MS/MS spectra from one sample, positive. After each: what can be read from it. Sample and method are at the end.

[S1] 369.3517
57.0704(25.3%) C4H9+,
69.0703(35.8%) C5H9+,
71.0859(26.5%) C5H11+,
81.0701(48.5%) C6H9+,
83.0858(37.1%) C6H11+,
93.0702(14.1%) C7H9+,
95.0857(76.1%) C7H11+,
97.1013(26.3%) C7H13+,
107.0857(13.2%) C8H11+,
109.1015(65.8%) C8H13+,
119.0861(12.6%) C9H11+,
121.1015(13.2%) C9H13+,
123.1172(31.5%) C9H15+,
135.1171(50.3%) C10H15+,
147.1171(100.0%) C11H15+,
149.1331(30.3%) C11H17+,
161.1329(89.8%) C12H17+,
175.1485(50.9%) C13H19+,
215.1800(15.4%) C16H23+,
309.2796(48.7%),
311.2929(13.0%),
369.3533(65.6%) C27H45+ (precursor)
Interpretation: Composition C27H45+; not identified further. Estimated probability 1.00. Observed at 894 s.

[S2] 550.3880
86.0968(11.3%) C5H12N+,
86.9297(2.0%),
104.1073(61.3%) C5H14NO+,
108.8595(2.4%),
184.0738(100.0%) C5H15NO4P+,
185.0767(3.8%),
185.1397(2.5%),
211.2364(2.4%),
222.2219(2.4%),
308.2704(2.5%),
327.2403(2.7%),
395.8133(2.8%)
Interpretation: Level 3: LPC 20:1 | C28H56NO7P | [M+H]+. Double-bond position and branching are not determined. Observed at 894 s.

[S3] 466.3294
83.0857(2.1%),
84.0811(2.6%),
91.9245(2.0%),
142.0258(2.2%),
155.0105(4.4%) C3H8O5P+,
164.0485(2.0%),
294.3160(100.0%) C20H40N+,
295.3202(15.3%),
312.3263(34.4%) C20H42NO+,
313.3294(2.7%),
352.0182(2.0%),
392.2935(7.2%) C20H43NO4P+,
448.3210(3.2%)
Interpretation: Likely formula C23H48NO6P ([M+H]+, ion C23H49NO6P+). Estimated probability 0.98. Observed at 902 s.
Chance of each structure for C23H48NO6P [M+H]+: CCCCCCCCC=CCCCCCCCCNCCOP(=O)(O)OCC(O)CO (in silico): 9% | other: 91%

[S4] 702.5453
69.0703(8.2%) C5H9+,
81.0702(4.4%) C6H9+,
83.0861(6.2%) C6H11+,
86.0969(5.9%) C5H12N+,
92.0855(5.3%),
95.0859(18.5%) C7H11+,
97.0648(4.6%) C6H9O+,
97.1016(8.1%) C7H13+,
109.1010(4.9%) C8H13+,
123.1178(4.7%) C9H15+,
135.1177(6.2%) C10H15+,
184.0737(100.0%) C5H15NO4P+,
311.2584(9.2%) C19H35O3+,
339.2909(33.7%) C21H39O3+,
443.4895(5.2%)
Interpretation: Precursor ion composition C39H77NO7P+; no structure assigned. Observed at 908 s.

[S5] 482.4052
57.0703(27.2%) C4H9+,
71.0859(25.4%) C5H11+,
85.1015(19.8%) C6H13+,
89.0600(100.0%),
104.1072(6.8%),
133.0862(25.9%),
185.1110(3.8%),
256.2265(4.5%)
Interpretation: Likely formula C25H52O7 ([M+NH4]+, ion C25H56NO7+). Estimated probability 0.95. Observed at 911 s.
Chance of each structure for C25H52O7 [M+NH4]+: CCCCCCCCCCCCCOCCOCCOCCOCCOCCOCCO: 30% | CC(C)CCCCCCCCCCOCCOCCOCCOCCOCCOCCO: 11% | other: 59%

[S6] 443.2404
57.0705(10.1%) C4H9+,
89.0600(11.8%),
189.0164(9.7%) C8H6NaO4+,
259.0576(27.1%) C12H12NaO5+,
301.1416(25.4%) C16H22NaO4+,
371.1824(100.0%) C20H28NaO5+,
372.1854(12.2%),
424.3925(8.6%),
443.2393(30.8%) C24H36NaO6+ (precursor)
Interpretation: Likely formula C24H36O6 ([M+Na]+, ion C24H36NaO6+). Estimated probability 0.91. Observed at 913 s.

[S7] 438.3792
57.0703(31.1%) C4H9+,
71.0859(34.6%) C5H11+,
71.9310(4.9%),
73.0655(5.3%) C4H9O+,
79.0391(5.0%) C2H7O3+,
85.1015(19.4%) C6H13+,
89.0599(100.0%),
90.0637(5.7%),
107.0698(4.8%) C4H11O3+,
133.0860(40.9%),
159.0889(4.8%),
164.9030(5.8%),
177.1104(4.3%)
Interpretation: Likely formula C23H48O6 ([M+NH4]+, ion C23H52NO6+). Estimated probability 0.95. Observed at 916 s.
Chance of each structure for C23H48O6 [M+NH4]+: 2-[2-[2-[2-(2-tridecoxyethoxy)ethoxy]ethoxy]ethoxy]ethanol, CCCCCCCCCCCCCOCCOCCOCCOCCOCCO: 28% | other: 72%

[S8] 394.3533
57.0703(31.6%) C4H9+,
71.0857(29.6%) C5H11+,
85.1015(17.6%) C6H13+,
89.0599(100.0%),
95.0855(3.6%),
107.0706(5.0%) C4H11O3+,
118.1572(3.7%),
133.0862(31.4%),
184.0741(6.4%),
195.1235(5.1%) C8H19O5+
Interpretation: Likely formula C21H44O5 ([M+NH4]+, ion C21H48NO5+). Estimated probability 0.95. Observed at 920 s.
Chance of each structure for C21H44O5 [M+NH4]+: 2-[2-[2-(2-tridecoxyethoxy)ethoxy]ethoxy]ethanol, CCCCCCCCCCCCCOCCOCCOCCOCCO: 30% | 2-[2-[2-[2-(11-methyldodecoxy)ethoxy]ethoxy]ethoxy]ethanol, CC(C)CCCCCCCCCCOCCOCCOCCOCCO: 5% | other: 65%

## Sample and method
Method: positive mode, data-dependent MS2, Q Exactive
Run type: pooled QC
Project: Metabolomics Workbench ST000288 - GNPS - Metabolomic profiling of AML Cell Lines
Keywords: Metabolomics Workbench, ST000288, In vitro study
MassIVE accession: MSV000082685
